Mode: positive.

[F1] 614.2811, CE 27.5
53.039	136 <C4H5+>
69.034	176 <C4H5O+>
79.055	112 <C6H7+>
81.034	215 <C5H5O+>
81.071	233 <C6H9+>
85.029	198 <C4H5O2+>
87.008	152 <C3H3O3+>
91.055	127 <C7H7+>
97.029	311 <C5H5O2+>
105.070	340 <C8H9+>
109.029	294 <C6H5O2+>
119.086	284 <C9H11+>
125.060	213 <C7H9O2+>
127.039	274 <C6H7O3+>
133.101	143 <C10H13+>
145.029	115 <C9H5O2+>
145.101	139 <C11H13+>
147.044	207 <C9H7O2+>
159.117	147 <C12H15+>
177.055	158 <C10H9O3+>
239.180	120 <C18H23+>
267.174	172 <C19H23O+>
285.185	999 <C19H25O2+>
295.169	135 <C20H23O2+>
313.179	440 <C20H25O3+>
331.190	825 <C20H27O4+>
543.222	142 <C29H35O10+ (loss of H9NO3)>
579.243	230 <C29H39O12+ (loss of H2O + NH3)>
Likely formula C29H40O13 ([M+NH4]+, ion C29H44NO13+). Confidence 0.99.

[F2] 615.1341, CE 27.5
81.034	30
107.049	65 <C7H7O+>
135.044	24
151.039	627 <C8H7O3+>
169.013	326 <C7H5O5+>
169.049	30
295.081	54 <C14H15O7+>
303.050	999 <C15H11O7+>
304.053	31
Composition C29H27O15+; not identified further. Confidence 1.00.

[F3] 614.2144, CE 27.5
67.055	136 <C5H7+>
70.066	341 <C4H8N+>
79.055	159
81.071	227 <C6H9+>
88.076	227 <C4H10NO+>
91.055	250
93.071	227
102.092	204 <C5H12NO+>
105.034	295
105.071	431
119.086	182 <C9H11+>
124.040	431
131.086	136
135.081	159 <C9H11O+>
145.102	182
146.022	477
149.024	567 <C8H5O3+>
149.096	159 <C10H13O+>
157.102	159
193.050	500
256.265	477
333.119	136 <C15H17N4O5+>
341.068	227
385.093	500 <C21H13N4O4+>
443.274	136
491.183	999
492.199	409
598.848	136
Best formula C31H28FN7O6 as [M+H]+; not identified further.

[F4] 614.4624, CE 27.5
55.055	332 <C4H7+>
57.034	185 <C3H5O+>
67.055	742 <C5H7+>
69.071	299 <C5H9+>
79.055	389 <C6H7+>
81.034	808 <C5H5O+>
81.071	783 <C6H9+>
83.086	192 <C6H11+>
89.060	239
91.055	445 <C7H7+>
93.070	272 <C7H9+>
95.050	348 <C6H7O+>
95.086	526 <C7H11+>
105.070	680 <C8H9+>
107.086	186 <C8H11+>
109.101	294 <C8H13+>
119.086	366 <C9H11+>
121.101	239 <C9H13+>
129.070	165 <C10H9+>
131.086	212 <C10H11+>
133.101	212 <C10H13+>
147.117	190 <C11H15+>
157.101	162 <C12H13+>
193.122	171 <C12H17O2+>
267.159	999 <C15H23O4+>
337.274	653 <C21H37O3+>
352.239	174
529.388	517 <C33H53O5+ (loss of CH11NO3)>
Likely formula C34H60O8 ([M+NH4]+, ion C34H64NO8+). Confidence 0.97.

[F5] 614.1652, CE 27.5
103.055	87 <C8H7+>
107.050	126 <C7H7O+>
131.049	398 <C9H7O+>
163.039	140 <C9H7O3+>
168.029	343 <C7H6NO4+>
178.013	224
187.039	350 <C11H7O3+>
218.044	116 <C11H8NO4+>
241.049	82 <C14H9O4+>
246.040	199 <C12H8NO5+>
255.065	83 <C15H11O4+>
269.044	84 <C15H9O5+>
272.091	131 <C15H14NO4+>
282.076	240 <C16H12NO4+>
283.060	291 <C16H11O5+>
324.014	105
350.102	433 <C20H16NO5+>
376.081	108 <C21H14NO6+>
428.077	100 <C24H14NO7+ (loss of C9H14O4)>
442.055	109
446.087	180 <C24H16NO8+ (loss of C9H12O3)>
478.113	273 <C25H20NO9+ (loss of C8H8O2)>
518.122	121 <C28H22O10+•>
546.118	261 <C32H20NO8+ (loss of CH8O3)>
564.128	999 <C32H22NO9+ (loss of CH6O2)>
582.139	236 <C32H24NO10+ (loss of CH4O)>
596.152	83
614.164	291 <C33H28NO11+ (precursor)>
Likely formula C33H27NO11 ([M+H]+, ion C33H28NO11+). Confidence 0.94.

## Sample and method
Study organism: Scutellaria barbata
Mass spectrometer: Q Exactive
Study: Reference metabolome of Scutellaria barbata, several tissues, redundant spectra removed
